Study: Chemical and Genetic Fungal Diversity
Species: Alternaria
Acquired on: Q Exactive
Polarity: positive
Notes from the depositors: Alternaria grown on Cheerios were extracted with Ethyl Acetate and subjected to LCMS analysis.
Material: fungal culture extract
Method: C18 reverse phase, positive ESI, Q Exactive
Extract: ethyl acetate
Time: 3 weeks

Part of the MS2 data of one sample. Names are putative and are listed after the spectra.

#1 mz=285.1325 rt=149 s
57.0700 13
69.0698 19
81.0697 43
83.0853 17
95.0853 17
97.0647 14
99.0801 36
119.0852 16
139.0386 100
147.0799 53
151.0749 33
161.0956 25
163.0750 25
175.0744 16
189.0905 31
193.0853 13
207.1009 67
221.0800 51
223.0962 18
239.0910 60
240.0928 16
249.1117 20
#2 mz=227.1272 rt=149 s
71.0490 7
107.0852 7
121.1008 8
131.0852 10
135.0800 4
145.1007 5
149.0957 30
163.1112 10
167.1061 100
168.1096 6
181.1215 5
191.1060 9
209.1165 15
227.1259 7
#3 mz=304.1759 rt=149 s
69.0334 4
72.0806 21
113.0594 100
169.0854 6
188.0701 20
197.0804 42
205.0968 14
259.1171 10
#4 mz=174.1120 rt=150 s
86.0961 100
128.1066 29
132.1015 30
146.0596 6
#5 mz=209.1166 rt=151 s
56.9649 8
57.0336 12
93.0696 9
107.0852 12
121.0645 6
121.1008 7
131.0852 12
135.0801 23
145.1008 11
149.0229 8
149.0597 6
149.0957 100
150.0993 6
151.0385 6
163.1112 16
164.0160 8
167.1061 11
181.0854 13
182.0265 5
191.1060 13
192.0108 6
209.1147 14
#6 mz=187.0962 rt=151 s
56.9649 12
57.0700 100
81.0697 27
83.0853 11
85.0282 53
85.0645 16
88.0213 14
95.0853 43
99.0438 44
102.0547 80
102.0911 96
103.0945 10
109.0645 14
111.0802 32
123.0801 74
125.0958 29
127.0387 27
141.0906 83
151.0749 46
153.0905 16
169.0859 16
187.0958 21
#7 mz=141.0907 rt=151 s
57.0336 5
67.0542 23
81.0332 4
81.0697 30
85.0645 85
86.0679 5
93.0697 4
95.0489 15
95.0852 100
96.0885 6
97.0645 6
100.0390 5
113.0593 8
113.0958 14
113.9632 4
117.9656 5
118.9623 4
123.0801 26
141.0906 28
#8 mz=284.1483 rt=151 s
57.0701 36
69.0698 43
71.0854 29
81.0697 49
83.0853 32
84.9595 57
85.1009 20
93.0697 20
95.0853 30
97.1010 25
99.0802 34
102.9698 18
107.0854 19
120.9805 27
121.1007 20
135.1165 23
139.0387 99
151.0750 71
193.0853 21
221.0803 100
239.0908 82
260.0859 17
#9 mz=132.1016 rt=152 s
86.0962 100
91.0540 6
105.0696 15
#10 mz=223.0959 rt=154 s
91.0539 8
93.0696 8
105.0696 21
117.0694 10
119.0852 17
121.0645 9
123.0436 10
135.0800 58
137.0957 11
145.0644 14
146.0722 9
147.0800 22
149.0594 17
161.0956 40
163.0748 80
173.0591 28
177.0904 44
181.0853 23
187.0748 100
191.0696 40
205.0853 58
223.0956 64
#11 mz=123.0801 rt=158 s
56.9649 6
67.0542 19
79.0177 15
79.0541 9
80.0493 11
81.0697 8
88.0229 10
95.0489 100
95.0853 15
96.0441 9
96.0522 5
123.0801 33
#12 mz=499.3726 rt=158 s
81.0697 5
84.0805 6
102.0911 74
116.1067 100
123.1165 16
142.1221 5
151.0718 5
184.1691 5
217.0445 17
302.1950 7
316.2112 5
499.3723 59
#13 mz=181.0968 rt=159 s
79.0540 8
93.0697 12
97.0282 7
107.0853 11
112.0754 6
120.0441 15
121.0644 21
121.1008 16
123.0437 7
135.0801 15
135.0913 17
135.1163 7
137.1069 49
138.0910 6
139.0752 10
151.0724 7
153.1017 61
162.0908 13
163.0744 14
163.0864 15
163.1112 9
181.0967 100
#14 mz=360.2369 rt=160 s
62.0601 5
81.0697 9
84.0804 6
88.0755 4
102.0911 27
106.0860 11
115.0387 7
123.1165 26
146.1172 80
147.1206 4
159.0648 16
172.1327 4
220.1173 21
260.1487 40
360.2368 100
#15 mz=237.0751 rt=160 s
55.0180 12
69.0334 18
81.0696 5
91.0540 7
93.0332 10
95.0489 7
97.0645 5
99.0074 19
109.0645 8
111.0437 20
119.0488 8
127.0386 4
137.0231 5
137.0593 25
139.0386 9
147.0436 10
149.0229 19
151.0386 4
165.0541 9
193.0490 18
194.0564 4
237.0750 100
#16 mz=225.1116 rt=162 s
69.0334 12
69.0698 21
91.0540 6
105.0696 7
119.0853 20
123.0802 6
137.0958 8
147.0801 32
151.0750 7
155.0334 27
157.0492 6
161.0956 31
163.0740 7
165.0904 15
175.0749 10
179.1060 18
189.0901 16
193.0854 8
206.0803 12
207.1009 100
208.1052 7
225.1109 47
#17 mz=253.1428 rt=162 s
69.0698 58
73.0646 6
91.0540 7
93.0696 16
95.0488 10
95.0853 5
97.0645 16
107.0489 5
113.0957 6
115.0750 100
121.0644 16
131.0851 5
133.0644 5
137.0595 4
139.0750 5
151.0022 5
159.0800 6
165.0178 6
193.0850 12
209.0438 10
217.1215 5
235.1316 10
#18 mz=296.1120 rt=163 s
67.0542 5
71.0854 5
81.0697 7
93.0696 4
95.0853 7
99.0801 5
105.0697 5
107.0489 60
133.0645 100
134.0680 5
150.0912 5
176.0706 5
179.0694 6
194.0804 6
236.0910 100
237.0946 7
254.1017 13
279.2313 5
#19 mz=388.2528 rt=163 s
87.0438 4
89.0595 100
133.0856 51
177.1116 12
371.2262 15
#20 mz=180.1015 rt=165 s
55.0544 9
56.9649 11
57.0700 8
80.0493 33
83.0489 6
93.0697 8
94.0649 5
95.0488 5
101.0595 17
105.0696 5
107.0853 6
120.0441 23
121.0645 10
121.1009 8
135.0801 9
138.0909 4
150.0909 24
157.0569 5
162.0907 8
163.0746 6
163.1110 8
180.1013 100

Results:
1 (285.1325): Ion C14H21O6+, likely [M+H]+ of C14H20O6; structure open.
Fragment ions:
m/z 57.0700 C4H9+
m/z 69.0698 C5H9+
m/z 81.0697 C6H9+
m/z 83.0853 C6H11+
m/z 95.0853 C7H11+
m/z 97.0647 C6H9O+
m/z 99.0801 C6H11O+
m/z 119.0852 C9H11+
m/z 139.0386 C7H7O3+
m/z 147.0799 C10H11O+
m/z 151.0749 C9H11O2+
m/z 161.0956 C11H13O+
m/z 163.0750 C10H11O2+
m/z 175.0744 C11H11O2+
m/z 189.0905 C12H13O2+ (loss of C2H8O4)
m/z 193.0853 C11H13O3+ (loss of C3H8O3)
m/z 207.1009 C12H15O3+ (loss of C2H6O3)
m/z 221.0800 C12H13O4+ (loss of C2H8O2)
m/z 223.0962 C12H15O4+ (loss of C2H6O2)
m/z 239.0910 C12H15O5+ (loss of C2H6O)
m/z 249.1117 C14H17O4+ (loss of 2 H2O)
2 (227.1272): Ion C12H19O4+, likely [M+H]+ of C12H18O4; structure open.
Fragment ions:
m/z 71.0490 C4H7O+
m/z 107.0852 C8H11+
m/z 131.0852 C10H11+ (loss of C2H8O4)
m/z 135.0800 C9H11O+ (loss of C3H8O3)
m/z 145.1007 C11H13+ (loss of CH6O4)
m/z 149.0957 C10H13O+ (loss of C2H6O3)
m/z 163.1112 C11H15O+ (loss of CH2O2 + H2O)
m/z 167.1061 C10H15O2+ (loss of C2H4O2)
m/z 181.1215 C11H17O2+ (loss of CH2O2)
m/z 191.1060 C12H15O2+ (loss of 2 H2O)
m/z 209.1165 C12H17O3+ (loss of H2O)
m/z 227.1259 precursor
3 (304.1759): Ion formula C14H26NO6+; adduct and structure open.
Fragment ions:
m/z 69.0334 C4H5O+
m/z 113.0594 C6H9O2+
m/z 169.0854 C9H13O3+
m/z 188.0701 C11H10NO2+
m/z 259.1171 C12H19O6+ (loss of C2H7N)
4 (174.1120): [M+H]+ of N-acetyl-l-leucine (C8H15NO3); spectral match. CC(=O)NC(CC(C)C)C(=O)O Alternative with the same formula: N-Acetyl-D-allo-isoleucine (CCC(C)C(N=C(C)O)C(=O)O). Class: Carboxylic acids and derivatives.
Fragment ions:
m/z 86.0961 C5H12N+ (loss of C3H4O3)
m/z 128.1066 C7H14NO+ (loss of CH2O2)
m/z 132.1015 C6H14NO2+ (loss of C2H2O)
5 (209.1166): Ion formula C12H17O3+; adduct and structure open.
Fragment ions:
m/z 57.0336 C3H5O+
m/z 93.0696 C7H9+
m/z 107.0852 C8H11+
m/z 121.0645 C8H9O+ (loss of C4H8O2)
m/z 131.0852 C10H11+ (loss of C2H6O3)
m/z 135.0801 C9H11O+ (loss of C3H6O2)
m/z 145.1008 C11H13+ (loss of CH2O2 + H2O)
m/z 149.0597 C9H9O2+ (loss of C3H8O)
m/z 149.0957 C10H13O+ (loss of C2H4O2)
m/z 151.0385 C8H7O3+ (loss of C4H10)
m/z 163.1112 C11H15O+ (loss of CH2O2)
m/z 167.1061 C10H15O2+ (loss of C2H2O)
m/z 181.0854 C10H13O3+ (loss of C2H4)
m/z 191.1060 C12H15O2+ (loss of H2O)
m/z 209.1147 precursor
6 (187.0962): Ion formula C9H15O4+; adduct and structure open.
Fragment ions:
m/z 57.0700 C4H9+
m/z 81.0697 C6H9+
m/z 83.0853 C6H11+
m/z 85.0282 C4H5O2+
m/z 85.0645 C5H9O+
m/z 95.0853 C7H11+ (loss of C2H4O4)
m/z 99.0438 C5H7O2+ (loss of C4H8O2)
m/z 109.0645 C7H9O+ (loss of C2H6O3)
m/z 111.0802 C7H11O+ (loss of C2H4O3)
m/z 123.0801 C8H11O+ (loss of CH2O2 + H2O)
m/z 125.0958 C8H13O+ (loss of CH2O3)
m/z 127.0387 C6H7O3+ (loss of C3H8O)
m/z 141.0906 C8H13O2+ (loss of CH2O2)
m/z 151.0749 C9H11O2+ (loss of 2 H2O)
m/z 169.0859 C9H13O3+ (loss of H2O)
m/z 187.0958 precursor
7 (141.0907): Ion formula C8H13O2+; adduct and structure open. Possibly an in-source product of 6.
Fragment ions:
m/z 57.0336 C3H5O+ (loss of C5H8O)
m/z 67.0542 C5H7+ (loss of C3H6O2)
m/z 81.0332 C5H5O+ (loss of C3H8O)
m/z 81.0697 C6H9+ (loss of C2H4O2)
m/z 85.0645 C5H9O+ (loss of C3H4O)
m/z 93.0697 C7H9+ (loss of CH4O2)
m/z 95.0489 C6H7O+ (loss of C2H6O)
m/z 95.0852 C7H11+ (loss of CH2O2)
m/z 97.0645 C6H9O+ (loss of C2H4O)
m/z 113.0593 C6H9O2+ (loss of C2H4)
m/z 113.0958 C7H13O+ (loss of CO)
m/z 123.0801 C8H11O+ (loss of H2O)
m/z 141.0906 precursor
8 (284.1483): Ion C14H22NO5+, likely [M+NH4]+ of C14H18O5; structure open.
Fragment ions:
m/z 57.0701 C4H9+
m/z 69.0698 C5H9+
m/z 71.0854 C5H11+
m/z 81.0697 C6H9+
m/z 83.0853 C6H11+
m/z 85.1009 C6H13+
m/z 93.0697 C7H9+
m/z 95.0853 C7H11+
m/z 97.1010 C7H13+
m/z 99.0802 C6H11O+
m/z 107.0854 C8H11+
m/z 135.1165 C10H15+
m/z 139.0387 C7H7O3+
m/z 151.0750 C9H11O2+
m/z 193.0853 C11H13O3+ (loss of C3H9NO2)
m/z 221.0803 C12H13O4+ (loss of C2H9NO)
m/z 239.0908 C12H15O5+ (loss of C2H7N)
9 (132.1016): Ion C6H14NO2+, likely [M+H]+ of C6H13NO2; structure open.
Chance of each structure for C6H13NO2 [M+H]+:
Leucine, CC(C)CC(N)C(=O)O: 15%
Isoleucine, CCC(C)C(N)C(=O)O: 4%
Norleucine, CCCCC(N)C(=O)O: 4%
not listed: 77%
Fragment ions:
m/z 86.0962 C5H12N+ (loss of CH2O2)
10 (223.0959): Ion C12H15O4+, likely [M+H]+ of C12H14O4; structure open.
Fragment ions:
m/z 91.0539 C7H7+
m/z 93.0696 C7H9+
m/z 105.0696 C8H9+
m/z 117.0694 C9H9+
m/z 119.0852 C9H11+
m/z 121.0645 C8H9O+
m/z 123.0436 C7H7O2+
m/z 135.0800 C9H11O+ (loss of C3H4O3)
m/z 137.0957 C9H13O+ (loss of C3H2O3)
m/z 145.0644 C10H9O+ (loss of C2H6O3)
m/z 147.0800 C10H11O+ (loss of C2H4O3)
m/z 149.0594 C9H9O2+ (loss of C3H6O2)
m/z 161.0956 C11H13O+ (loss of CH2O3)
m/z 163.0748 C10H11O2+ (loss of C2H4O2)
m/z 173.0591 C11H9O2+ (loss of CH6O2)
m/z 177.0904 C11H13O2+ (loss of CH2O2)
m/z 181.0853 C10H13O3+ (loss of C2H2O)
m/z 187.0748 C12H11O2+ (loss of 2 H2O)
m/z 191.0696 C11H11O3+ (loss of CH4O)
m/z 205.0853 C12H13O3+ (loss of H2O)
m/z 223.0956 precursor
11 (123.0801): Ion C8H11O+, likely [M+H]+ of C8H10O; structure open.
Fragment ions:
m/z 67.0542 C5H7+ (loss of C3H4O)
m/z 79.0177 C5H3O+ (loss of C3H8)
m/z 79.0541 C6H7+ (loss of C2H4O)
m/z 81.0697 C6H9+ (loss of C2H2O)
m/z 95.0489 C6H7O+ (loss of C2H4)
m/z 95.0853 C7H11+ (loss of CO)
m/z 123.0801 precursor
12 (499.3726): Ion C27H51N2O6+, likely [M+H]+ of C27H50N2O6; structure open.
Fragment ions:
m/z 81.0697 C6H9+
m/z 84.0805 C5H10N+
m/z 102.0911 C5H12NO+
m/z 116.1067 C6H14NO+
m/z 123.1165 C9H15+
m/z 142.1221 C8H16NO+
m/z 151.0718 C4H11N2O4+
m/z 184.1691 C11H22NO+
m/z 217.0445 C7H9N2O6+
m/z 302.1950 C15H28NO5+
m/z 316.2112 C16H30NO5+
m/z 499.3723 precursor
13 (181.0968): Ion formula C9H13N2O2+; adduct and structure open.
Fragment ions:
m/z 79.0540 C6H7+
m/z 93.0697 C7H9+ (loss of C2H4N2O2)
m/z 97.0282 C5H5O2+ (loss of C4H8N2)
m/z 107.0853 C8H11+ (loss of CH2N2O2)
m/z 112.0754 C6H10NO+ (loss of C3H3NO)
m/z 120.0441 C7H6NO+ (loss of C2H7NO)
m/z 121.0644 C8H9O+ (loss of CH4N2O)
m/z 123.0437 C7H7O2+ (loss of C2H6N2)
m/z 135.0913 C8H11N2+ (loss of CH2O2)
m/z 137.1069 C8H13N2+ (loss of CO2)
m/z 138.0910 C8H12NO+ (loss of HNCO)
m/z 139.0752 C8H11O2+ (loss of CH2N2)
m/z 153.1017 C8H13N2O+ (loss of CO)
m/z 163.0864 C9H11N2O+ (loss of H2O)
m/z 181.0967 precursor
14 (360.2369): Ion C18H34NO6+, likely [M+H]+ of C18H33NO6; structure open. Class: Fatty Acyls.
Chance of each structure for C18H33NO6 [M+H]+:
COC(=O)CCC(=O)OCCOCCN1C(C)(C)CC(O)CC1(C)C (in silico): 13%
COC(=O)CCC(=O)OC1CC(C)(C)N(OCC(C)(C)O)C(C)(C)C1: 7%
not listed: 80%
Fragment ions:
m/z 62.0601 C2H8NO+
m/z 81.0697 C6H9+
m/z 84.0804 C5H10N+
m/z 88.0755 C4H10NO+
m/z 102.0911 C5H12NO+
m/z 106.0860 C4H12NO2+
m/z 115.0387 C5H7O3+
m/z 123.1165 C9H15+
m/z 146.1172 C7H16NO2+
m/z 159.0648 C7H11O4+
m/z 172.1327 C9H18NO2+
m/z 220.1173 C9H18NO5+
m/z 260.1487 C12H22NO5+
m/z 360.2368 precursor
15 (237.0751): Ion formula C12H13O5+; adduct and structure open.
Fragment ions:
m/z 55.0180 C3H3O+
m/z 69.0334 C4H5O+
m/z 81.0696 C6H9+
m/z 91.0540 C7H7+
m/z 93.0332 C6H5O+
m/z 95.0489 C6H7O+
m/z 97.0645 C6H9O+
m/z 99.0074 C4H3O3+
m/z 109.0645 C7H9O+
m/z 111.0437 C6H7O2+
m/z 119.0488 C8H7O+
m/z 127.0386 C6H7O3+
m/z 137.0231 C7H5O3+
m/z 137.0593 C8H9O2+
m/z 139.0386 C7H7O3+ (loss of C5H6O2)
m/z 147.0436 C9H7O2+ (loss of C3H6O3)
m/z 149.0229 C8H5O3+ (loss of C4H8O2)
m/z 151.0386 C8H7O3+ (loss of C4H6O2)
m/z 165.0541 C9H9O3+ (loss of C3H4O2)
m/z 193.0490 C10H9O4+ (loss of C2H4O)
m/z 194.0564 C10H10O4+•
m/z 237.0750 precursor
16 (225.1116): Ion C12H17O4+, likely [M+H]+ of C12H16O4; structure open.
Chance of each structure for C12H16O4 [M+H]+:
6-[(E)-3-hydroxypent-1-enyl]-4-methoxy-5-methylpyran-2-one, CCC(O)C=Cc1oc(=O)cc(OC)c1C: 10%
6-[(E)-4-hydroxypent-1-enyl]-4-methoxy-3-methylpyran-2-one, COc1cc(C=CCC(C)O)oc(=O)c1C: 6%
CCCC=Cc1oc(=O)cc(OC)c1CO (in silico): 4%
not listed: 80%
Fragment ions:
m/z 69.0334 C4H5O+
m/z 69.0698 C5H9+
m/z 91.0540 C7H7+
m/z 105.0696 C8H9+
m/z 119.0853 C9H11+
m/z 123.0802 C8H11O+
m/z 137.0958 C9H13O+ (loss of C3H4O3)
m/z 147.0801 C10H11O+ (loss of C2H6O3)
m/z 151.0750 C9H11O2+ (loss of C3H6O2)
m/z 155.0334 C7H7O4+ (loss of C5H10)
m/z 157.0492 C7H9O4+ (loss of C5H8)
m/z 161.0956 C11H13O+ (loss of CH2O2 + H2O)
m/z 163.0740 C10H11O2+ (loss of C2H6O2)
m/z 165.0904 C10H13O2+ (loss of C2H4O2)
m/z 175.0749 C11H11O2+ (loss of CH6O2)
m/z 179.1060 C11H15O2+ (loss of CH2O2)
m/z 189.0901 C12H13O2+ (loss of 2 H2O)
m/z 193.0854 C11H13O3+ (loss of CH4O)
m/z 207.1009 C12H15O3+ (loss of H2O)
m/z 225.1109 precursor
17 (253.1428): Ion formula C14H21O4+; adduct and structure open.
Fragment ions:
m/z 69.0698 C5H9+
m/z 73.0646 C4H9O+
m/z 91.0540 C7H7+
m/z 93.0696 C7H9+
m/z 95.0488 C6H7O+
m/z 95.0853 C7H11+
m/z 97.0645 C6H9O+
m/z 107.0489 C7H7O+
m/z 113.0957 C7H13O+
m/z 115.0750 C6H11O2+
m/z 121.0644 C8H9O+
m/z 131.0851 C10H11+
m/z 133.0644 C9H9O+
m/z 137.0595 C8H9O2+
m/z 139.0750 C8H11O2+
m/z 159.0800 C11H11O+ (loss of C3H10O3)
m/z 193.0850 C11H13O3+ (loss of C3H8O)
m/z 217.1215 C14H17O2+ (loss of 2 H2O)
m/z 235.1316 C14H19O3+ (loss of H2O)
18 (296.1120): Ion C14H18NO6+, likely [M+H]+ of C14H17NO6; structure open.
Fragment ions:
m/z 67.0542 C5H7+
m/z 71.0854 C5H11+
m/z 81.0697 C6H9+
m/z 93.0696 C7H9+
m/z 95.0853 C7H11+
m/z 99.0801 C6H11O+
m/z 105.0697 C8H9+
m/z 107.0489 C7H7O+
m/z 133.0645 C9H9O+
m/z 150.0912 C9H12NO+
m/z 176.0706 C10H10NO2+
m/z 179.0694 C10H11O3+
m/z 194.0804 C10H12NO3+
m/z 236.0910 C12H14NO4+ (loss of C2H4O2)
m/z 254.1017 C12H16NO5+ (loss of C2H2O)
19 (388.2528): Best structure, with high confidence: Octaethylene glycol, OCCOCCOCCOCCOCCOCCOCCOCCO (C16H34O9, [M+NH4]+). Class: Organooxygen compounds.
Chance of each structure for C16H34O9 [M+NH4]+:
Octaethylene glycol, OCCOCCOCCOCCOCCOCCOCCOCCO: 90%
not listed: 10%
Fragment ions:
m/z 87.0438 C4H7O2+
m/z 89.0595 C4H9O2+
m/z 177.1116 C8H17O4+
m/z 371.2262 C16H35O9+ (loss of NH3)
20 (180.1015): Ion formula C10H14NO2+; adduct and structure open.
Fragment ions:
m/z 55.0544 C4H7+
m/z 57.0700 C4H9+
m/z 80.0493 C5H6N+
m/z 83.0489 C5H7O+ (loss of C5H7NO)
m/z 93.0697 C7H9+ (loss of C3H5NO2)
m/z 94.0649 C6H8N+ (loss of C4H6O2)
m/z 95.0488 C6H7O+ (loss of C4H7NO)
m/z 101.0595 C5H9O2+ (loss of C5H5N)
m/z 105.0696 C8H9+ (loss of C2H5NO2)
m/z 107.0853 C8H11+ (loss of C2H3NO2)
m/z 120.0441 C7H6NO+ (loss of C3H8O)
m/z 121.0645 C8H9O+ (loss of C2H5NO)
m/z 135.0801 C9H11O+ (loss of CH3NO)
m/z 138.0909 C8H12NO+ (loss of C2H2O)
m/z 150.0909 C9H12NO+ (loss of CH2O)
m/z 162.0907 C10H12NO+ (loss of H2O)
m/z 163.0746 C10H11O2+ (loss of NH3)
m/z 180.1013 precursor
